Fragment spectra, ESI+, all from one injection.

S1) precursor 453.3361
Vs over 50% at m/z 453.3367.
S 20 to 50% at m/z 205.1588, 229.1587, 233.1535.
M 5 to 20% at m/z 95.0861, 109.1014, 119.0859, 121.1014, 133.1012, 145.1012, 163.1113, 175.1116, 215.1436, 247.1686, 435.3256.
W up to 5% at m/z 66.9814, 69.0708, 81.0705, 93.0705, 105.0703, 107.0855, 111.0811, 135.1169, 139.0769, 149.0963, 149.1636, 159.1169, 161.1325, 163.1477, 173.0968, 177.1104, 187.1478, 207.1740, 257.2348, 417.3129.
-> Composition C30H45O3+; not identified further. (p = 0.92). Elutes at 5.7 min.
Peak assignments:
  69.0708 C5H9+
  81.0705 C6H9+
  93.0705 C7H9+
  95.0861 C7H11+
  105.0703 C8H9+
  107.0855 C8H11+
  109.1014 C8H13+
  111.0811 C7H11O+
  119.0859 C9H11+
  121.1014 C9H13+
  133.1012 C10H13+
  135.1169 C10H15+
  145.1012 C11H13+
  149.0963 C10H13O+
  159.1169 C12H15+
  161.1325 C12H17+
  163.1113 C11H15O+
  163.1477 C12H19+
  173.0968 C12H13O+
  175.1116 C12H15O+
  187.1478 C14H19+
  205.1588 C14H21O+
  215.1436 C15H19O+
  229.1587 C16H21O+
  233.1535 C15H21O2+
  435.3256 C30H43O2+ (H2O lost)
  453.3367 precursor

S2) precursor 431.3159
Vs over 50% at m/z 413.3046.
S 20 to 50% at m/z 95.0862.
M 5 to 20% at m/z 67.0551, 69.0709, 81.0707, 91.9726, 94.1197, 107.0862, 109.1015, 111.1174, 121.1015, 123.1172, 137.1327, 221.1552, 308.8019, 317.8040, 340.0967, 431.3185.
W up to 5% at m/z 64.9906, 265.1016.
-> Composition C27H43O4+; not identified further. (p = 0.97). Elutes at 6.0 min.
Peak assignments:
  67.0551 C5H7+
  69.0709 C5H9+
  81.0707 C6H9+
  95.0862 C7H11+
  107.0862 C8H11+
  109.1015 C8H13+
  111.1174 C8H15+
  121.1015 C9H13+
  123.1172 C9H15+
  137.1327 C10H17+
  221.1552 C14H21O2+
  413.3046 C27H41O3+ (H2O lost)
  431.3185 precursor

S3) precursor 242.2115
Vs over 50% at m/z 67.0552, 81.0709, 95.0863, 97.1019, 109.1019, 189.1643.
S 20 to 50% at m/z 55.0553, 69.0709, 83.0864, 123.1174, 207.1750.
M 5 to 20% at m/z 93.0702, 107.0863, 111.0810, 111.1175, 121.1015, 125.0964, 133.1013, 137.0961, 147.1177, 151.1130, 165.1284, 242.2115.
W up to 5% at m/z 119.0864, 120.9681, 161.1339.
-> Composition C14H28NO2+; not identified further. (p = 1.00). Elutes at 5.6 min.
Peak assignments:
  55.0553 C4H7+ (C10H21NO2 lost)
  67.0552 C5H7+ (C9H21NO2 lost)
  69.0709 C5H9+ (C9H19NO2 lost)
  81.0709 C6H9+ (C8H19NO2 lost)
  83.0864 C6H11+ (C8H17NO2 lost)
  93.0702 C7H9+ (C7H19NO2 lost)
  95.0863 C7H11+ (C7H17NO2 lost)
  97.1019 C7H13+ (C7H15NO2 lost)
  107.0863 C8H11+ (C6H17NO2 lost)
  109.1019 C8H13+ (C6H15NO2 lost)
  111.0810 C7H11O+ (C7H17NO lost)
  111.1175 C8H15+ (C6H13NO2 lost)
  119.0864 C9H11+ (C5H17NO2 lost)
  121.1015 C9H13+ (C5H15NO2 lost)
  123.1174 C9H15+ (C5H13NO2 lost)
  125.0964 C8H13O+ (C6H15NO lost)
  133.1013 C10H13+ (C4H15NO2 lost)
  147.1177 C11H15+ (C3H13NO2 lost)
  161.1339 C12H17+ (C2H11NO2 lost)
  165.1284 C11H17O+ (C3H11NO lost)
  189.1643 C14H21+ (2 H2O + NH3 lost)
  207.1750 C14H23O+ (H2O + NH3 lost)
  242.2115 precursor

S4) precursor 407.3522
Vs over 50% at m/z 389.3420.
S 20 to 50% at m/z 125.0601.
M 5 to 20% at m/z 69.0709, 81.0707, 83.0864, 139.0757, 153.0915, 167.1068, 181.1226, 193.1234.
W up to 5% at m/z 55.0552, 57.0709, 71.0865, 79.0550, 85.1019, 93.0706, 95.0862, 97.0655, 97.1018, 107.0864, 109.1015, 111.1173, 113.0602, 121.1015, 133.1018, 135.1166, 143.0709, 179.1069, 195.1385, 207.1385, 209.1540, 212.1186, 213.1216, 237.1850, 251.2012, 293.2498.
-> Composition C26H47O3+; not identified further. (p = 0.99). Elutes at 5.9 min.
Peak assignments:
  57.0709 C4H9+
  69.0709 C5H9+
  79.0550 C6H7+
  81.0707 C6H9+
  83.0864 C6H11+
  97.1018 C7H13+
  125.0601 C7H9O2+
  139.0757 C8H11O2+
  153.0915 C9H13O2+
  167.1068 C10H15O2+
  181.1226 C11H17O2+
  193.1234 C12H17O2+
  195.1385 C12H19O2+
  389.3420 C26H45O2+ (H2O lost)

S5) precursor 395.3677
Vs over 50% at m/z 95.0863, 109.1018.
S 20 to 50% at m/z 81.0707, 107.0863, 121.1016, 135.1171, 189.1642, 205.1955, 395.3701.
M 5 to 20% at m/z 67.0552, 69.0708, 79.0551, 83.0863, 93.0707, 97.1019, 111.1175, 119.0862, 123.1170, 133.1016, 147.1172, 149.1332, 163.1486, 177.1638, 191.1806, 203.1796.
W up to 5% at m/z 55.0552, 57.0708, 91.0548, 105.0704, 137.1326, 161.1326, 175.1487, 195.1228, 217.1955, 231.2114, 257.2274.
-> Composition C29H47+; not identified further. (p = 0.99). Elutes at 6.0 min.
Peak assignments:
  67.0552 C5H7+
  69.0708 C5H9+
  79.0551 C6H7+
  81.0707 C6H9+
  83.0863 C6H11+
  93.0707 C7H9+
  95.0863 C7H11+
  97.1019 C7H13+
  107.0863 C8H11+
  109.1018 C8H13+
  111.1175 C8H15+
  119.0862 C9H11+
  121.1016 C9H13+
  123.1170 C9H15+
  133.1016 C10H13+
  135.1171 C10H15+
  147.1172 C11H15+
  149.1332 C11H17+
  163.1486 C12H19+
  177.1638 C13H21+
  189.1642 C14H21+
  191.1806 C14H23+
  203.1796 C15H23+ (C14H24 lost)
  205.1955 C15H25+ (C14H22 lost)
  395.3701 precursor

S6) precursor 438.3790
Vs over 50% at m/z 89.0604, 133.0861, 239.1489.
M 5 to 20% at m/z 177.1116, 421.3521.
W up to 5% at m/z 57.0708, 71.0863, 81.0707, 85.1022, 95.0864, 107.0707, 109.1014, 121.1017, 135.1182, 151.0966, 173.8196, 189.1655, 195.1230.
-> Likely formula C23H48O6 ([M+NH4]+, ion C23H52NO6+). Likely class: Organooxygen compounds. (p = 0.95). Elutes at 5.7 min.
Chance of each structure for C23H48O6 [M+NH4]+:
  2-[2-[2-[2-(2-tridecoxyethoxy)ethoxy]ethoxy]ethoxy]ethanol, CCCCCCCCCCCCCOCCOCCOCCOCCOCCO (0.22)
  CCCCCCCCCCCC(C)OCCOCCOCCOCCOCCO (in silico) (0.05)
  none of these (0.73)
Peak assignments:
  239.1489 C10H23O6+ (C13H29N lost)
  421.3521 C23H49O6+ (NH3 lost)

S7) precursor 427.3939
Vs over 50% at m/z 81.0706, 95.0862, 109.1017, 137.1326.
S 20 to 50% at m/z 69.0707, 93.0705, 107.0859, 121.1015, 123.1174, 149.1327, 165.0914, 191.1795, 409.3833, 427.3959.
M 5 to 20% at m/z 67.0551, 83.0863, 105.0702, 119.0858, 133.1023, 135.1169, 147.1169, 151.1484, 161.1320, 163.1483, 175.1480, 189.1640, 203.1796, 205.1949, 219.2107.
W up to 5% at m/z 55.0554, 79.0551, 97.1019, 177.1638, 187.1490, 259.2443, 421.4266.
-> Likely formula C30H50O ([M+H]+, ion C30H51O+). Likely class: Prenol lipids. (p = 0.95). Elutes at 6.1 min.
Chance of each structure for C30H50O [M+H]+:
  Friedelin, CC1C(=O)CCC2C1(C)CCC1C2(C)CCC2(C)C3CC(C)(C)CCC3(C)CCC12C (0.29)
  Germanicol, CC1(C)C=C2C3CCC4C5(C)CCC(O)C(C)(C)C5CCC4(C)C3(C)CCC2(C)CC1 (0.08)
  CC1C(=O)CCC2C1(C)CCC1(C)C3(C)CCC4(C)CCC(C)(C)CC4C3CCC21C (0.05)
  CC1CC(C)(C)CC2C1CCC1(C)C3CCC4(C)C(C)C(=O)CCC4C3(C)CCC21C (0.03)
  none of these (0.55)
Peak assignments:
  55.0554 C4H7+
  67.0551 C5H7+
  69.0707 C5H9+
  79.0551 C6H7+
  81.0706 C6H9+
  83.0863 C6H11+
  93.0705 C7H9+
  95.0862 C7H11+
  97.1019 C7H13+
  105.0702 C8H9+
  107.0859 C8H11+
  109.1017 C8H13+
  119.0858 C9H11+
  121.1015 C9H13+
  123.1174 C9H15+
  133.1023 C10H13+
  135.1169 C10H15+
  137.1326 C10H17+
  147.1169 C11H15+
  149.1327 C11H17+
  151.1484 C11H19+
  161.1320 C12H17+
  163.1483 C12H19+
  175.1480 C13H19+
  177.1638 C13H21+
  187.1490 C14H19+
  189.1640 C14H21+
  191.1795 C14H23+
  203.1796 C15H23+
  205.1949 C15H25+
  219.2107 C16H27+
  409.3833 C30H49+ (H2O lost)
  427.3959 precursor

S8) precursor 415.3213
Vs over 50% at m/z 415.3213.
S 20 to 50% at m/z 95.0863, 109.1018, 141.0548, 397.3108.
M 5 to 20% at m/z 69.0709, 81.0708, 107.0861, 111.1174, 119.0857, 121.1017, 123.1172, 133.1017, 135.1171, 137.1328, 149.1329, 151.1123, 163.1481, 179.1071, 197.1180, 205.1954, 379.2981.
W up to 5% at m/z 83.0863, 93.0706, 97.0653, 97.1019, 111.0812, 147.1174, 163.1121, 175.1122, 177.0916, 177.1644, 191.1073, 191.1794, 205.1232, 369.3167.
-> Composition C27H43O3+; not identified further. (p = 1.00). Elutes at 5.9 min.
Peak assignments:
  69.0709 C5H9+
  81.0708 C6H9+
  83.0863 C6H11+
  93.0706 C7H9+
  95.0863 C7H11+
  97.0653 C6H9O+
  97.1019 C7H13+
  107.0861 C8H11+
  109.1018 C8H13+
  111.1174 C8H15+
  119.0857 C9H11+
  121.1017 C9H13+
  123.1172 C9H15+
  133.1017 C10H13+
  135.1171 C10H15+
  137.1328 C10H17+
  141.0548 C7H9O3+
  147.1174 C11H15+
  149.1329 C11H17+
  151.1123 C10H15O+
  163.1121 C11H15O+
  163.1481 C12H19+
  175.1122 C12H15O+
  177.0916 C11H13O2+
  177.1644 C13H21+
  179.1071 C11H15O2+
  191.1073 C12H15O2+
  191.1794 C14H23+
  197.1180 C11H17O3+
  205.1232 C13H17O2+
  205.1954 C15H25+
  369.3167 C26H41O+ (CH2O2 lost)
  397.3108 C27H41O2+ (H2O lost)
  415.3213 precursor

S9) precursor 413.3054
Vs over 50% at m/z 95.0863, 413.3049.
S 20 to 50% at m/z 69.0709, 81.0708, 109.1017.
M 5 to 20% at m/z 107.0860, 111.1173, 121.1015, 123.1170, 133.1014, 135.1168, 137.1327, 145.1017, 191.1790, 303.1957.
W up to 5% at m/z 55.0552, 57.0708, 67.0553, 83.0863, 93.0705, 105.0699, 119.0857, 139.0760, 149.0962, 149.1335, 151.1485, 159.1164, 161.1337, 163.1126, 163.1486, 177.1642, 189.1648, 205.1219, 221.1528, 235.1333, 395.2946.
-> Composition C27H41O3+; not identified further. (p = 1.00). Elutes at 6.0 min.
Peak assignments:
  55.0552 C4H7+
  57.0708 C4H9+
  67.0553 C5H7+
  69.0709 C5H9+
  81.0708 C6H9+
  83.0863 C6H11+
  93.0705 C7H9+
  95.0863 C7H11+
  105.0699 C8H9+
  107.0860 C8H11+
  109.1017 C8H13+
  111.1173 C8H15+
  119.0857 C9H11+
  121.1015 C9H13+
  123.1170 C9H15+
  133.1014 C10H13+
  135.1168 C10H15+
  137.1327 C10H17+
  139.0760 C8H11O2+
  145.1017 C11H13+
  149.0962 C10H13O+
  149.1335 C11H17+
  151.1485 C11H19+
  159.1164 C12H15+
  161.1337 C12H17+
  163.1126 C11H15O+
  163.1486 C12H19+
  177.1642 C13H21+
  189.1648 C14H21+
  235.1333 C14H19O3+ (C13H22 lost)
  303.1957 C19H27O3+ (C8H14 lost)
  395.2946 C27H39O2+ (H2O lost)
  413.3049 precursor

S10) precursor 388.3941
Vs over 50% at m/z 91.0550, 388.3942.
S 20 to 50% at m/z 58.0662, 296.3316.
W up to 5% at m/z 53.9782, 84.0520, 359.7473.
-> [M]+ of C27H50N: N-Benzyldimethylstearyl ammonium, CCCCCCCCCCCCCCCCCC[N+](C)(C)Cc1ccccc1, or an isomer much like it. Likely class: Benzene and substituted derivatives. (p = 0.97). Elutes at 5.6 min.
Chance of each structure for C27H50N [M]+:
  N-Benzyldimethylstearyl ammonium, CCCCCCCCCCCCCCCCCC[N+](C)(C)Cc1ccccc1 (0.97)
  none of these (0.03)
Peak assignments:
  58.0662 C3H8N+
  91.0550 C7H7+
  296.3316 C20H42N+ (C7H8 lost)
  388.3942 precursor

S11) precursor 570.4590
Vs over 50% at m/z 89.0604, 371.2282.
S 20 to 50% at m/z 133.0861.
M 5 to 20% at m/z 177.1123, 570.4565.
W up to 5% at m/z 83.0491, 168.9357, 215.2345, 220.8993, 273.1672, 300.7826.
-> Likely formula C29H60O9 ([M+NH4]+, ion C29H64NO9+). Likely class: Organooxygen compounds. (p = 0.94). Elutes at 5.7 min.
Chance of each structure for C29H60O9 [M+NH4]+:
  CCCCCCCCCCCC(C)OCCOCCOCCOCCOCCOCCOCCOCCO (0.26)
  CCCCCCCCCCCCCOCCOCCOCCOCCOCCOCCOCCOCCO (0.14)
  CCCCCCCCCCC(CC)OCCOCCOCCOCCOCCOCCOCCOCCO (in silico) (0.04)
  CCCCCCC(CCCCCC)OCCOCCOCCOCCOCCOCCOCCOCCO (in silico) (0.03)
  none of these (0.53)
Peak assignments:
  89.0604 C4H9O2+
  133.0861 C6H13O3+
  177.1123 C8H17O4+
  371.2282 C16H35O9+ (C13H29N lost)
  570.4565 precursor

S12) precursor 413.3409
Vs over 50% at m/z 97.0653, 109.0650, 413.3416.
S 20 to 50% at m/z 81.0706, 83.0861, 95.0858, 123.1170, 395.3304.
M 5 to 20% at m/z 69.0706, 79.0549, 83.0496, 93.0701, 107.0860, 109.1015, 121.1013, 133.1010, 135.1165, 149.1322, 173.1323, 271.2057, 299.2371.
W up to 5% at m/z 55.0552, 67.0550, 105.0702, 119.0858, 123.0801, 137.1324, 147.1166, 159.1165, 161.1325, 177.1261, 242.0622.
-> Composition C28H45O2+; not identified further. (p = 1.00). Elutes at 5.9 min.
Peak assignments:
  55.0552 C4H7+
  67.0550 C5H7+
  69.0706 C5H9+
  79.0549 C6H7+
  81.0706 C6H9+
  83.0496 C5H7O+
  83.0861 C6H11+
  93.0701 C7H9+
  95.0858 C7H11+
  97.0653 C6H9O+
  105.0702 C8H9+
  107.0860 C8H11+
  109.0650 C7H9O+
  109.1015 C8H13+
  119.0858 C9H11+
  121.1013 C9H13+
  123.0801 C8H11O+
  123.1170 C9H15+
  133.1010 C10H13+
  135.1165 C10H15+
  137.1324 C10H17+
  147.1166 C11H15+
  149.1322 C11H17+
  159.1165 C12H15+
  161.1325 C12H17+
  173.1323 C13H17+
  271.2057 C19H27O+ (C9H18O lost)
  299.2371 C21H31O+ (C7H14O lost)
  395.3304 C28H43O+ (H2O lost)
  413.3416 precursor

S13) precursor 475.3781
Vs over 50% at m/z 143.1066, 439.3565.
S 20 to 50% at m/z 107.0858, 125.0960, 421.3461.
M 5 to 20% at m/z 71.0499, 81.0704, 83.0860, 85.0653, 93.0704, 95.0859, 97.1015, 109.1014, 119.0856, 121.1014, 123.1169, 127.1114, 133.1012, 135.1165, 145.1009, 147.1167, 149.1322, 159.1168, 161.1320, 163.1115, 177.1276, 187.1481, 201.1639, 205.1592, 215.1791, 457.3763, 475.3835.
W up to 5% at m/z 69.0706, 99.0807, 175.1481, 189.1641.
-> Composition C30H51O4+; not identified further. Likely class: Prenol lipids. (p = 1.00). Elutes at 5.7 min.
Peak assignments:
  71.0499 C4H7O+
  81.0704 C6H9+
  83.0860 C6H11+
  85.0653 C5H9O+
  93.0704 C7H9+
  95.0859 C7H11+
  97.1015 C7H13+
  107.0858 C8H11+
  109.1014 C8H13+
  119.0856 C9H11+
  121.1014 C9H13+
  123.1169 C9H15+
  125.0960 C8H13O+
  127.1114 C8H15O+
  133.1012 C10H13+
  135.1165 C10H15+
  143.1066 C8H15O2+
  145.1009 C11H13+
  147.1167 C11H15+
  149.1322 C11H17+
  159.1168 C12H15+
  161.1320 C12H17+
  163.1115 C11H15O+
  177.1276 C12H17O+
  187.1481 C14H19+
  201.1639 C15H21+
  205.1592 C14H21O+
  421.3461 C30H45O+ (3 H2O lost)
  475.3835 precursor

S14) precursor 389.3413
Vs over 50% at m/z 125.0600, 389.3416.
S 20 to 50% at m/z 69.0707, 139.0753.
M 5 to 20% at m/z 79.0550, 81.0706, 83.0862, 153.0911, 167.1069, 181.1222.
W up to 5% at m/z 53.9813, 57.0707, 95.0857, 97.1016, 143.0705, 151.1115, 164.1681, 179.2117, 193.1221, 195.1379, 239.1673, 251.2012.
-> Composition C26H45O2+; not identified further. Another ion of the same compound would help confirm this. (p = 0.97). Elutes at 5.8 min.
Peak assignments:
  57.0707 C4H9+
  69.0707 C5H9+
  79.0550 C6H7+
  81.0706 C6H9+
  83.0862 C6H11+
  95.0857 C7H11+
  97.1016 C7H13+
  125.0600 C7H9O2+
  139.0753 C8H11O2+
  151.1115 C10H15O+
  153.0911 C9H13O2+
  167.1069 C10H15O2+
  181.1222 C11H17O2+
  193.1221 C12H17O2+ (C14H28 lost)
  195.1379 C12H19O2+ (C14H26 lost)
  251.2012 C16H27O2+ (C10H18 lost)
  389.3416 precursor

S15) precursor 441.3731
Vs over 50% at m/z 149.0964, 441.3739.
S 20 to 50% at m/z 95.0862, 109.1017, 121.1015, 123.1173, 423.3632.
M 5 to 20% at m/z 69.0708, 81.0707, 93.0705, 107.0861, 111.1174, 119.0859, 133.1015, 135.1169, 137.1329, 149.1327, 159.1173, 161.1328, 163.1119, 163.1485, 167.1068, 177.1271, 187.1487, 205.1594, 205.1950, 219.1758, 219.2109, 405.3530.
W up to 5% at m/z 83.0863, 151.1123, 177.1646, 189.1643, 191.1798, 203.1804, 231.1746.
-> Likely formula C30H48O2 ([M+H]+, ion C30H49O2+). (p = 0.79). Elutes at 5.9 min.
Chance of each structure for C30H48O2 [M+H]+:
  allobetulone, CC1(C)CCC23CCC4(C)C(CCC5C6(C)CCC(=O)C(C)(C)C6CCC54C)C2C1OC3 (0.08)
  Canophyllal, CC1C(=O)CCC2C1(C)CCC1C2(C)CCC2(C)C3CC(C)(C)CCC3(C=O)CCC12C (0.06)
  none of these (0.86)
Peak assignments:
  69.0708 C5H9+
  81.0707 C6H9+
  83.0863 C6H11+
  93.0705 C7H9+
  95.0862 C7H11+
  107.0861 C8H11+
  109.1017 C8H13+
  111.1174 C8H15+
  119.0859 C9H11+
  121.1015 C9H13+
  123.1173 C9H15+
  133.1015 C10H13+
  135.1169 C10H15+
  137.1329 C10H17+
  149.0964 C10H13O+
  149.1327 C11H17+
  151.1123 C10H15O+
  159.1173 C12H15+
  161.1328 C12H17+
  163.1119 C11H15O+
  163.1485 C12H19+
  167.1068 C10H15O2+
  177.1271 C12H17O+
  177.1646 C13H21+
  187.1487 C14H19+
  189.1643 C14H21+
  191.1798 C14H23+
  203.1804 C15H23+
  205.1594 C14H21O+
  205.1950 C15H25+
  219.1758 C15H23O+
  219.2109 C16H27+
  231.1746 C16H23O+
  405.3530 C30H45+ (2 H2O lost)
  423.3632 C30H47O+ (H2O lost)
  441.3739 precursor

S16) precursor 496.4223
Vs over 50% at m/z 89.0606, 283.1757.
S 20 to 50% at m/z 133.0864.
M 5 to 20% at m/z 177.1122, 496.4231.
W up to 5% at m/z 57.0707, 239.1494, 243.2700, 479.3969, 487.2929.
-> Likely formula C26H54O7 ([M+NH4]+, ion C26H58NO7+). Likely class: Organooxygen compounds. (p = 0.91). Elutes at 6.1 min.
Chance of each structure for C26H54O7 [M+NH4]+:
  3,6,9,12,15,18-Hexaoxadotriacontan-1-ol, CCCCCCCCCCCCCCOCCOCCOCCOCCOCCOCCO (0.30)
  CCCCCCCCCCCCC(C)OCCOCCOCCOCCOCCOCCO (in silico) (0.07)
  none of these (0.63)
Peak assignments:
  283.1757 C12H27O7+
  496.4231 precursor

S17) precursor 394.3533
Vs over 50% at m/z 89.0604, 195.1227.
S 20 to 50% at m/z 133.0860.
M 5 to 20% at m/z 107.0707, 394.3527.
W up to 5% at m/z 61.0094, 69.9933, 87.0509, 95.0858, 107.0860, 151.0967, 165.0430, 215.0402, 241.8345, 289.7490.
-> Likely formula C21H44O5 ([M+NH4]+, ion C21H48NO5+). Likely class: Organooxygen compounds. (p = 0.97). Elutes at 5.7 min.
Chance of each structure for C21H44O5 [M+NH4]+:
  2-[2-[2-(2-tridecoxyethoxy)ethoxy]ethoxy]ethanol, CCCCCCCCCCCCCOCCOCCOCCOCCO (0.09)
  2-[2-[2-(2-tridecan-7-yloxyethoxy)ethoxy]ethoxy]ethanol, CCCCCCC(CCCCCC)OCCOCCOCCOCCO (0.06)
  CCCCCCCCCCCC(C)OCCOCCOCCOCCO (in silico) (0.04)
  none of these (0.81)
Peak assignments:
  95.0858 C7H11+
  107.0707 C4H11O3+
  151.0967 C6H15O4+
  195.1227 C8H19O5+ (C13H29N lost)
  394.3527 precursor

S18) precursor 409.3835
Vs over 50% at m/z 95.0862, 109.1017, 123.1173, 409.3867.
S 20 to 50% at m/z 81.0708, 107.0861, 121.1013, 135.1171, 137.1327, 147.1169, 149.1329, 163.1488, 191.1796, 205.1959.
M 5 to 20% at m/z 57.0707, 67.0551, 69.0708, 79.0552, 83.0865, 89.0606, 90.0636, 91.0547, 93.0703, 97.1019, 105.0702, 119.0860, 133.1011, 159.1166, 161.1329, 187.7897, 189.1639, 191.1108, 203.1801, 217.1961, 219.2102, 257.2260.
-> Composition C30H49+; not identified further. (p = 1.00). Elutes at 6.1 min.
Peak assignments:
  57.0707 C4H9+
  67.0551 C5H7+
  69.0708 C5H9+
  79.0552 C6H7+
  81.0708 C6H9+
  83.0865 C6H11+
  91.0547 C7H7+
  93.0703 C7H9+
  95.0862 C7H11+
  97.1019 C7H13+
  105.0702 C8H9+
  107.0861 C8H11+
  109.1017 C8H13+
  119.0860 C9H11+
  121.1013 C9H13+
  123.1173 C9H15+
  133.1011 C10H13+
  135.1171 C10H15+
  137.1327 C10H17+
  147.1169 C11H15+
  149.1329 C11H17+
  159.1166 C12H15+
  161.1329 C12H17+
  163.1488 C12H19+
  189.1639 C14H21+
  191.1796 C14H23+
  203.1801 C15H23+
  205.1959 C15H25+
  217.1961 C16H25+ (C14H24 lost)
  409.3867 precursor

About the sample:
Sample origin: Astrotrichilia valiandra
MS platform: Q Exactive
Study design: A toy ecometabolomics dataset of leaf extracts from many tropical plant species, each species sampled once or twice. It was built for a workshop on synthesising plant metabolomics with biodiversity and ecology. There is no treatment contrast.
This injection: method: Q Exactive, reverse phase C18, ESI positive; material: leaves; extract: ethyl acetate (100%)
Dataset: sdiv ecometabolomics toydataset
